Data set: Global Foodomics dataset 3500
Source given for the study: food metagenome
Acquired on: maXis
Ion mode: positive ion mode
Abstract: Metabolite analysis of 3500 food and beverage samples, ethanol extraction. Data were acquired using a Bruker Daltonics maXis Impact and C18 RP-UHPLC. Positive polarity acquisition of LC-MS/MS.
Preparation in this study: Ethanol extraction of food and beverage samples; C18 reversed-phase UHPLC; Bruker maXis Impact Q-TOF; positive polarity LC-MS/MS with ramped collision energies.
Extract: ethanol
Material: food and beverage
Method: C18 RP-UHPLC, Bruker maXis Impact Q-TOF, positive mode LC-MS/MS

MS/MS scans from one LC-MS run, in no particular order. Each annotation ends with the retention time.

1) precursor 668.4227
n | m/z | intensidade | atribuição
1 | 95.0858 | 0.037 | 
2 | 97.0294 | 0.071 | 
3 | 109.0272 | 0.036 | 
4 | 127.0381 | 0.247 | C6H7O3+
5 | 137.1333 | 0.059 | 
6 | 145.0482 | 0.156 | C6H9O4+
7 | 155.1427 | 1.000 | C10H19O+
8 | 156.1466 | 0.107 | 
9 | 163.0603 | 0.033 | 
10 | 239.1619 | 0.044 | C14H23O3+
11 | 299.1848 | 0.229 | C16H27O5+
12 | 300.1854 | 0.049 | 
13 | 453.3226 | 0.069 | 
14 | 471.3288 | 0.101 | C26H47O7+ (C6H15NO6 lost)
15 | 511.3242 | 0.192 | 
16 | 540.0036 | 0.052 | 
17 | 622.0301 | 0.853 | 
18 | 623.0342 | 0.123 | 
2) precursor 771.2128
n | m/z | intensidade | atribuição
1 | 207.0646 | 0.158 | C11H11O4+
2 | 271.0598 | 1.000 | C15H11O5+
3 | 272.0626 | 0.168 | 
3) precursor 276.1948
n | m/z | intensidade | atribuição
1 | 95.0528 | 0.046 | 
2 | 107.0489 | 1.000 | C7H7O+ (C10H19NO lost)
3 | 108.0518 | 0.086 | 
4 | 135.1112 | 0.062 | 
5 | 274.2732 | 0.314 | 
4) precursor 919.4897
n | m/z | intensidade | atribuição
1 | 115.0751 | 0.086 | C6H11O2+
2 | 127.0383 | 0.083 | C6H7O3+
3 | 145.0487 | 0.221 | C6H9O4+
4 | 163.0598 | 0.143 | C6H11O5+
5 | 167.1063 | 0.111 | C10H15O2+
6 | 253.1949 | 0.195 | C19H25+
7 | 271.2052 | 0.376 | C19H27O+
8 | 272.2089 | 0.076 | 
9 | 289.2159 | 1.000 | C19H29O2+
10 | 290.2193 | 0.206 | 
11 | 415.3200 | 0.096 | C27H43O3+
12 | 433.3315 | 0.151 | C27H45O4+
13 | 451.2690 | 0.107 | C25H39O7+
14 | 613.3214 | 0.284 | C31H49O12+
15 | 614.3250 | 0.104 | 
16 | 757.4375 | 0.454 | C39H65O14+ (C6H10O5 lost)
17 | 758.4411 | 0.198 | 
18 | 919.4904 | 0.514 | C45H75O19+ (precursor)
5) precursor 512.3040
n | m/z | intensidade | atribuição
1 | 396.3264 | 0.091 | C24H46NOS+ (C3O5 lost)
2 | 397.3289 | 0.034 | 
3 | 412.3189 | 0.045 | C27H42NO2+ (H4O4S lost)
4 | 414.3361 | 0.699 | C27H44NO2+ (H2O4S lost)
5 | 415.3405 | 0.229 | 
6 | 416.3452 | 0.037 | 
7 | 430.3310 | 0.076 | C27H44NO3+ (H2O3S lost)
8 | 432.3468 | 1.000 | C27H46NO3+ (SO3 lost)
9 | 433.3509 | 0.287 | 
10 | 434.3519 | 0.048 | 
11 | 510.2901 | 0.083 | 
12 | 512.3038 | 0.940 | C27H46NO6S+ (precursor)
6) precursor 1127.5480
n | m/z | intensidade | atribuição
1 | 111.0441 | 0.082 | C6H7O2+
2 | 127.0390 | 0.096 | C6H7O3+
3 | 129.0551 | 0.135 | C6H9O3+
4 | 145.0473 | 0.091 | 
5 | 147.0645 | 0.194 | C6H11O4+
6 | 169.0491 | 0.130 | C8H9O4+
7 | 187.0596 | 0.240 | C8H11O5+
8 | 205.0705 | 1.000 | C8H13O6+
9 | 206.0746 | 0.084 | 
10 | 237.0749 | 0.082 | C12H13O5+
11 | 239.0918 | 0.124 | C12H15O5+
12 | 255.0870 | 0.083 | 
13 | 257.1018 | 0.086 | C12H17O6+
14 | 271.2401 | 0.159 | C20H31+
15 | 275.1140 | 0.095 | 
16 | 293.1237 | 0.265 | 
17 | 315.1079 | 0.250 | C14H19O8+
18 | 351.1286 | 0.178 | C14H23O10+
7) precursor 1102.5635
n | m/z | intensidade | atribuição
1 | 85.0281 | 0.164 | C4H5O2+
2 | 129.0539 | 0.639 | C6H9O3+
3 | 145.0486 | 0.204 | C6H9O4+
4 | 147.0647 | 1.000 | C6H11O4+
5 | 149.1318 | 0.154 | C11H17+
6 | 163.0598 | 0.260 | C6H11O5+
7 | 215.1788 | 0.169 | C16H23+
8 | 239.0906 | 0.278 | C12H15O5+
9 | 257.1018 | 0.252 | C12H17O6+
10 | 271.2417 | 0.755 | C20H31+
11 | 272.2446 | 0.176 | 
12 | 273.0965 | 0.337 | C12H17O7+
13 | 275.1121 | 0.277 | C12H19O7+
14 | 293.1224 | 0.925 | C12H21O8+
15 | 309.1175 | 0.738 | C12H21O9+
16 | 325.1121 | 0.148 | C12H21O10+
17 | 417.2999 | 0.260 | C26H41O4+
18 | 562.2445 | 0.165 | 
8) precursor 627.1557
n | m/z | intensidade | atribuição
1 | 303.0496 | 1.000 | C15H11O7+
2 | 304.0524 | 0.173 | 
3 | 465.1026 | 0.123 | C21H21O12+ (C6H10O5 lost)
4 | 466.1073 | 0.032 | 
9) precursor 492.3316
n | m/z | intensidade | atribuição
1 | 171.0808 | 0.246 | 
2 | 197.0958 | 0.150 | C14H13O+
3 | 223.1128 | 0.202 | 
4 | 239.1431 | 0.138 | C17H19O+
5 | 251.1418 | 0.214 | C18H19O+
6 | 265.1573 | 0.596 | C19H21O+
7 | 283.1686 | 0.361 | 
8 | 291.1743 | 0.149 | 
9 | 301.1797 | 1.000 | C19H25O3+ (C9H21NO3 lost)
10 | 302.1847 | 0.216 | 
11 | 393.2773 | 0.132 | C27H37O2+ (CH9NO4 lost)
12 | 395.2571 | 0.352 | C26H35O3+ (C2H11NO3 lost)
13 | 403.2626 | 0.345 | C28H35O2+ (H11NO4 lost)
14 | 421.2733 | 0.678 | C28H37O3+ (H9NO3 lost)
15 | 422.2787 | 0.278 | 
16 | 439.2807 | 0.355 | C28H39O4+ (2 H2O + NH3 lost)
17 | 440.2858 | 0.155 | 
18 | 457.2957 | 0.221 | C28H41O5+ (H2O + NH3 lost)
10) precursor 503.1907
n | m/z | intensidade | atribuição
1 | 86.0967 | 0.090 | 
2 | 120.0788 | 0.095 | 
3 | 129.1044 | 0.123 | 
4 | 137.0589 | 1.000 | C8H9O2+
5 | 138.0630 | 0.093 | 
6 | 161.0585 | 0.135 | C10H9O2+
7 | 175.0754 | 0.422 | C11H11O2+
8 | 187.0737 | 0.134 | C12H11O2+
9 | 199.0757 | 0.204 | C13H11O2+
10 | 251.1059 | 0.252 | C17H15O2+
11 | 259.0732 | 0.102 | C18H11O2+
12 | 263.1052 | 0.110 | C18H15O2+
13 | 279.1010 | 0.285 | C18H15O3+
14 | 280.1052 | 0.107 | 
15 | 291.0999 | 0.235 | C19H15O3+
16 | 292.1082 | 0.126 | C19H16O3+•
17 | 311.1278 | 0.326 | C19H19O4+ (C7H12O6 lost)
18 | 323.1268 | 0.167 | C20H19O4+ (C6H12O6 lost)
11) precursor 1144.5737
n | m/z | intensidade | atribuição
1 | 127.0376 | 0.193 | C6H7O3+
2 | 129.0538 | 0.315 | C6H9O3+
3 | 145.0482 | 0.187 | C6H9O4+
4 | 147.0651 | 0.316 | C6H11O4+
5 | 169.0471 | 0.179 | 
6 | 187.0583 | 0.255 | C8H11O5+
7 | 205.0719 | 1.000 | C11H11NO3+•
8 | 215.1810 | 0.172 | 
9 | 239.0870 | 0.159 | 
10 | 255.0838 | 0.162 | C12H15O6+
11 | 257.1026 | 0.156 | C15H15NO3+•
12 | 271.2410 | 0.427 | C20H31+
13 | 275.1107 | 0.245 | C12H19O7+
14 | 293.1219 | 0.376 | C12H21O8+
15 | 315.1052 | 0.307 | C14H19O8+
16 | 351.1313 | 0.191 | C17H21NO7+•
17 | 367.1231 | 0.182 | C14H23O11+
18 | 417.3046 | 0.223 | 
12) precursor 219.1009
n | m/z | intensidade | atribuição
1 | 115.0543 | 0.238 | C9H7+ (C4H8O3 lost)
2 | 128.0618 | 0.261 | C10H8+•
3 | 129.0702 | 0.427 | C10H9+ (C3H6O3 lost)
4 | 131.0488 | 0.198 | C9H7O+ (C4H8O2 lost)
5 | 131.0846 | 0.235 | C10H11+ (C3H4O3 lost)
6 | 141.0687 | 0.543 | C11H9+ (C2H6O3 lost)
7 | 145.0636 | 0.327 | C10H9O+ (C3H6O2 lost)
8 | 146.0706 | 0.181 | 
9 | 157.0658 | 0.273 | 
10 | 158.0714 | 0.408 | C11H10O+•
11 | 159.0793 | 0.161 | C11H11O+ (C2H4O2 lost)
12 | 169.0668 | 0.143 | 
13 | 173.0580 | 0.181 | C11H9O2+ (C2H6O lost)
14 | 174.0664 | 1.000 | C11H10O2+•
15 | 175.0731 | 0.232 | 
16 | 186.0667 | 0.259 | C12H10O2+•
17 | 189.0910 | 0.393 | C12H13O2+ (CH2O lost)
18 | 201.0914 | 0.165 | 
13) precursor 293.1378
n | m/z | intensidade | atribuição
1 | 145.0640 | 0.040 | C10H9O+ (C6H12O4 lost)
2 | 173.0595 | 0.164 | C11H9O2+ (C5H12O3 lost)
3 | 175.0743 | 0.073 | C11H11O2+ (C5H10O3 lost)
4 | 177.0548 | 0.031 | 
5 | 191.0697 | 0.110 | C11H11O3+ (C5H10O2 lost)
6 | 203.0698 | 0.413 | C12H11O3+ (C4H10O2 lost)
7 | 204.0728 | 0.052 | 
8 | 205.0846 | 0.032 | 
9 | 221.0803 | 1.000 | C12H13O4+ (C4H8O lost)
10 | 222.0833 | 0.106 | 
11 | 257.1169 | 0.050 | C16H17O3+ (2 H2O lost)
12 | 275.1276 | 0.041 | C16H19O4+ (H2O lost)
14) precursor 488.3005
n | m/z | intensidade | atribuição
1 | 125.0971 | 0.086 | 
2 | 171.0792 | 0.170 | C12H11O+
3 | 175.1113 | 0.083 | C12H15O+
4 | 211.1129 | 0.115 | 
5 | 222.1055 | 0.084 | 
6 | 223.1119 | 0.103 | C16H15O+
7 | 225.1277 | 0.086 | C16H17O+
8 | 235.1113 | 0.110 | C17H15O+
9 | 237.1266 | 0.136 | C17H17O+
10 | 249.1283 | 0.119 | 
11 | 261.1263 | 0.094 | C19H17O+
12 | 263.1427 | 1.000 | C19H19O+
13 | 264.1475 | 0.293 | 
14 | 265.1568 | 0.105 | C19H21O+
15 | 281.1517 | 0.170 | C19H21O2+
16 | 289.1596 | 0.338 | 
17 | 399.2306 | 0.167 | C28H31O2+ (H11NO4 lost)
18 | 417.2399 | 0.132 | C28H33O3+ (H9NO3 lost)
15) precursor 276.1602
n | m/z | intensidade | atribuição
1 | 122.0355 | 0.109 | C7H6O2+•
2 | 137.0590 | 1.000 | C8H9O2+ (C8H13NO lost)
3 | 138.0636 | 0.137 | 
4 | 140.1090 | 0.054 | 
5 | 177.0580 | 0.072 | 
16) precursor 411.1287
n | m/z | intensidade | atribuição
1 | 188.0464 | 0.110 | C11H8O3+•
2 | 203.0702 | 0.779 | C12H11O3+
3 | 204.0739 | 0.091 | 
4 | 205.0846 | 0.047 | C12H13O3+
5 | 231.0647 | 1.000 | C13H11O4+ (C6H12O6 lost)
6 | 232.0684 | 0.150 | 
7 | 249.0752 | 0.199 | C13H13O5+ (C6H10O5 lost)
8 | 250.0797 | 0.031 | 
17) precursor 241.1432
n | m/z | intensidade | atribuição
1 | 124.0517 | 0.065 | 
2 | 140.0472 | 0.082 | C7H8O3+•
3 | 141.0560 | 0.124 | 
4 | 152.0453 | 0.108 | C8H8O3+•
5 | 154.0601 | 0.068 | 
6 | 155.0333 | 0.161 | C7H7O4+ (C6H14 lost)
7 | 165.0569 | 0.139 | 
8 | 166.0627 | 0.069 | 
9 | 167.0331 | 0.080 | 
10 | 169.0484 | 0.282 | C8H9O4+ (C5H12 lost)
11 | 170.0567 | 0.360 | C8H10O4+•
12 | 171.0602 | 0.061 | 
13 | 183.0655 | 0.661 | C9H11O4+ (C4H10 lost)
14 | 183.0990 | 0.050 | 
15 | 184.0703 | 0.078 | 
16 | 197.0835 | 0.164 | 
17 | 241.1425 | 1.000 | C13H21O4+ (precursor)
18) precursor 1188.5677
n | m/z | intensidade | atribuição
1 | 127.0377 | 0.357 | C6H7O3+
2 | 129.0543 | 0.591 | C6H9O3+
3 | 145.0484 | 0.452 | C6H9O4+
4 | 147.0647 | 0.845 | C6H11O4+
5 | 213.0389 | 0.246 | C9H9O6+
6 | 231.0495 | 0.672 | C9H11O7+
7 | 239.0893 | 0.278 | C12H15O5+
8 | 249.0600 | 1.000 | C9H13O8+
9 | 255.0852 | 0.249 | C12H15O6+
10 | 271.2416 | 0.860 | C20H31+
11 | 275.1130 | 0.296 | C12H19O7+
12 | 293.1230 | 0.830 | C12H21O8+
13 | 309.1176 | 0.300 | C12H21O9+
14 | 359.0975 | 0.496 | C15H19O10+
15 | 377.1073 | 0.287 | C15H21O11+
16 | 395.1186 | 0.693 | C15H23O12+
17 | 411.1142 | 0.384 | 
18 | 417.2997 | 0.312 | C26H41O4+
19) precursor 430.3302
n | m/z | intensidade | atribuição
1 | 86.0963 | 0.048 | C5H12N+
2 | 110.0713 | 0.030 | 
3 | 120.0800 | 0.057 | C8H10N+
4 | 127.0847 | 0.036 | 
5 | 129.1007 | 0.049 | 
6 | 147.0437 | 0.074 | C9H7O2+
7 | 147.1157 | 0.027 | C11H15+
8 | 151.0385 | 0.344 | C8H7O3+
9 | 152.0398 | 0.025 | 
10 | 155.0827 | 0.031 | 
11 | 159.0631 | 0.028 | 
12 | 169.0441 | 0.024 | 
13 | 186.1205 | 0.035 | 
14 | 209.1013 | 0.024 | 
15 | 216.1219 | 0.052 | 
16 | 217.1296 | 0.024 | 
17 | 414.3403 | 0.030 | 
18 | 430.3319 | 1.000 | C27H44NO3+ (precursor)
20) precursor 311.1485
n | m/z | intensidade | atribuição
1 | 173.0593 | 0.079 | 
2 | 175.0757 | 0.040 | 
3 | 191.0693 | 0.093 | C11H11O3+ (C5H12O3 lost)
4 | 203.0700 | 0.323 | 
5 | 204.0743 | 0.037 | 
6 | 205.0845 | 0.030 | 
7 | 221.0804 | 1.000 | C12H13O4+ (C4H10O2 lost)
8 | 222.0829 | 0.111 | 
9 | 233.0793 | 0.047 | C13H13O4+ (C3H10O2 lost)
10 | 257.1171 | 0.055 | C16H17O3+ (3 H2O lost)
11 | 275.1263 | 0.068 | C16H19O4+ (2 H2O lost)
21) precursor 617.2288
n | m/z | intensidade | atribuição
1 | 85.0283 | 0.520 | C4H5O2+
2 | 111.0440 | 0.397 | C6H7O2+
3 | 127.0386 | 0.214 | C6H7O3+
4 | 129.0542 | 1.000 | C6H9O3+
5 | 145.0490 | 0.422 | C6H9O4+
6 | 147.0648 | 0.792 | C6H11O4+
7 | 153.0542 | 0.251 | C8H9O3+
8 | 171.0645 | 0.188 | C8H11O4+
9 | 201.0765 | 0.162 | 
10 | 239.0904 | 0.477 | C12H15O5+
11 | 257.1011 | 0.182 | C12H17O6+
12 | 273.0958 | 0.157 | C12H17O7+
13 | 275.1114 | 0.306 | C12H19O7+
14 | 293.1229 | 0.316 | C12H21O8+
15 | 475.9930 | 0.188 | 
16 | 477.9898 | 0.271 | 
17 | 540.0051 | 0.655 | 
18 | 558.0170 | 0.306 | 
22) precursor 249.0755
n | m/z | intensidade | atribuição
1 | 130.0416 | 0.038 | 
2 | 145.0634 | 0.074 | C10H9O+ (C3H4O4 lost)
3 | 146.0353 | 0.053 | 
4 | 155.0568 | 0.059 | 
5 | 159.0434 | 0.070 | C10H7O2+ (C3H6O3 lost)
6 | 160.0511 | 0.155 | C10H8O2+•
7 | 161.0627 | 0.047 | 
8 | 172.0502 | 0.095 | 
9 | 173.0241 | 0.085 | 
10 | 174.0309 | 0.067 | 
11 | 175.0769 | 0.054 | 
12 | 185.0608 | 0.141 | 
13 | 188.0459 | 1.000 | C11H8O3+•
14 | 189.0518 | 0.094 | 
15 | 203.0701 | 0.957 | C12H11O3+ (CH2O2 lost)
16 | 204.0746 | 0.089 | 
17 | 216.0424 | 0.112 | 
18 | 231.0625 | 0.248 | 

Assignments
1 (668.4227): Ion C32H62NO13+, likely [M+NH4]+ of C32H58O13; structure open. Class: Saccharolipids. RT 7.7 min.
Candidates for C32H58O13 [M+NH4]+, with the chance of each: CCCCCCCCCC(=O)OC1C(OC2(CO)OC(CO)C(O)C2O)OC(CO)C(O)C1OC(=O)CCCCCCCCC (in silico) 0.08 | CCCCCCCCCC(=O)OCC1(OC2OC(CO)C(O)C(O)C2O)OC(CO)C(O)C1OC(=O)CCCCCCCCC 0.04 | not listed 0.88
2 (771.2128): Composition C37H39O18+; not identified further. Class: Flavonoids. Confidence 0.99. RT 4.3 min.
3 (276.1948): Composition C17H26NO2+; not identified further. RT 6.1 min.
4 (919.4897): Composition C45H75O19+; not identified further. Class: Steroids and steroid derivatives. RT 4.3 min.
5 (512.3040): Ion C27H46NO6S+, likely [M+H]+ of C27H45NO6S; structure open. Class: Steroids and steroid derivatives. RT 4.1 min.
Candidates for C27H45NO6S [M+H]+, with the chance of each: CC1CCC2N(C1)CC1C3CC4C(CC(O)C5CC(OS(=O)(=O)O)CCC54C)C3CCC1C2(C)O (in silico) 0.15 | not listed 0.85
6 (1127.5480): Composition C52H87O26+; not identified further. Class: Prenol lipids. RT 5.3 min.
7 (1102.5635): [M+NH4]+, C50H84O25, C=CC(C)(CCC=C(C)CCC=C(C)CCC=C(C)COC1OC(C)C(O)C(OC2OC(COC3OC(C)C(O)C(O)C3O)C(O)C(O)C2O)C1O)OC1OC(CO)C(O)C(O)C1OC1OC(CO)C(O)C(O)C1O, Capsianoside ii [level 2] Isomers are not excluded. (Lipids and lipid-like molecules > Prenol lipids). RT 4.9 min.
8 (627.1557): [M+H]+ of C27H30O17: Quercetin 3-O-sophoroside, O=c1c(OC2OC(CO)C(O)C(O)C2OC2OC(CO)C(O)C(O)C2O)c(-c2ccc(O)c(O)c2)oc2cc(O)cc(O)c12, or an isomer much like it. Class: Flavonoids. Confidence 0.92. RT 3.5 min.
Candidates for C27H30O17 [M+H]+, with the chance of each: q-Gal-glu, O=c1c(OC2OC(CO)C(O)C(O)C2O)c(-c2ccc(O)c(O)c2)oc2cc(OC3OC(CO)C(O)C(O)C3O)cc(O)c12 0.24 | Quercetin 3-gentiobioside, O=c1c(OC2OC(COC3OC(CO)C(O)C(O)C3O)C(O)C(O)C2O)c(-c2ccc(O)c(O)c2)oc2cc(O)cc(O)c12 0.07 | Quercetin 3-O-sophoroside, O=c1c(OC2OC(CO)C(O)C(O)C2OC2OC(CO)C(O)C(O)C2O)c(-c2ccc(O)c(O)c2)oc2cc(O)cc(O)c12 0.07 | Quercetin-3,4'-O-di-beta-glucoside, O=c1c(OC2OC(CO)C(O)C(O)C2O)c(-c2ccc(OC3OC(CO)C(O)C(O)C3O)c(O)c2)oc2cc(O)cc(O)c12 0.04 | Quercetin 3-beta-laminaribioside, O=c1c(OC2OC(CO)C(O)C(OC3OC(CO)C(O)C(O)C3O)C2O)c(-c2ccc(O)c(O)c2)oc2cc(O)cc(O)c12 0.04 | not listed 0.54
9 (492.3316): Ion C28H46NO6+, likely [M+NH4]+ of C28H42O6; structure open. Class: Steroids and steroid derivatives. Confidence 0.98. RT 5.4 min.
10 (503.1907): Composition C26H31O10+; not identified further. Class: 2-arylbenzofuran flavonoids. RT 4.0 min.
11 (1144.5737): Best ion formula, uncertain: C52H90NO26+. This ion alone may not settle the call. RT 5.3 min.
12 (219.1009): Composition C13H15O3+; not identified further. RT 3.7 min.
13 (293.1378): Composition C16H21O5+; not identified further. Class: Benzopyrans. Confidence 1.00. RT 4.6 min.
Candidates for C16H20O5 [M+H]+, with the chance of each: Coriandrone B, COc1cc2c(c3c1CC(O)C(C)(C)O3)C(=O)OC(C)C2 0.15 | C=C(C)C(O)Cc1c(OC)cc2c(c1O)C(=O)OC(C)C2 0.07 | COc1cc2c(c(O)c1CC1OC1(C)C)C(=O)OC(C)C2 (in silico) 0.05 | Coriandrone A, COc1cc2c(c3c1CC(C(C)(C)O)O3)C(=O)OC(C)C2 0.05 | not listed 0.68
14 (488.3005): Ion C28H42NO6+, likely [M+NH4]+ of C28H38O6; structure open. Class: Steroids and steroid derivatives. Confidence 0.95. RT 5.7 min.
Candidates for C28H38O6 [M+NH4]+, with the chance of each: Withanone, CC1=C(C)C(=O)OC(C(C)C2(O)CCC3C4C5OC5C5(O)CC=CC(=O)C5(C)C4CCC32C)C1 0.30 | CC1=C(C)C(=O)OC(C(C)C2(O)CCC3(O)C4CC=C5C(O)C=CC(=O)C5(C)C4CCC23C)C1 0.09 | Withastramonolide, 12-deoxy, CC1=C(CO)C(=O)OC(C(C)C2CCC3C4C5OC5C5(O)CC=CC(=O)C5(C)C4CCC23C)C1 0.04 | CC1=C(C)C(=O)OC(C(C)C2(O)CCC3C4C(O)C5OC56CC=CC(=O)C6(C)C4CCC32C)C1 0.04 | not listed 0.53
15 (276.1602): Composition C16H22NO3+; not identified further. Class: Phenols. Confidence 0.97. RT 5.4 min.
16 (411.1287): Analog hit: Tinnevellin glucoside | COc1cc(OC2OC(CO)C(O)C(O)C2O)cc2cc(C)c(C(C)=O)c(O)c12 | [M+H]+ | delta +1.9793 | +O -CH2. 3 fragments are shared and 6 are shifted. Likely C19H22O10, observed as [M+H]+. Treat the relationship as a lead only. RT 3.5 min.
17 (241.1432): Ion C13H21O4+, likely [M+H]+ of C13H20O4; structure open. RT 5.9 min.
Candidates for C13H20O4 [M+H]+, with the chance of each: 3,4,5-trimethoxy-2-(2-methylpropyl)phenol, COc1cc(O)c(CC(C)C)c(OC)c1OC 0.07 | 3,5-dimethoxy-2-methyl-6-pentylpyran-4-one, CCCCCc1oc(C)c(OC)c(=O)c1OC (in silico) 0.05 | not listed 0.88
18 (1188.5677): Best ion formula, uncertain: C53H90NO28+. Class: Prenol lipids. Confidence 0.54. RT 5.0 min.
19 (430.3302): Composition C27H44NO3+; not identified further. Confidence 0.91. RT 3.9 min.
20 (311.1485): Ion C16H23O6+, likely [M+H]+ of C16H22O6; structure open. RT 4.9 min.
21 (617.2288): Composition C24H41O18+; not identified further. RT 4.9 min.
22 (249.0755): Ion C13H13O5+, likely [M+H]+ of C13H12O5; structure open. RT 3.6 min.
Candidates for C13H12O5 [M+H]+, with the chance of each: 3-(4,7-dimethoxy-1-benzofuran-5-yl)prop-2-enoic acid, COc1c(C=CC(=O)O)cc(OC)c2occc12 0.06 | Coriandrone E, COc1c2c(cc3occc13)C(O)C(C)OC2=O 0.05 | not listed 0.89
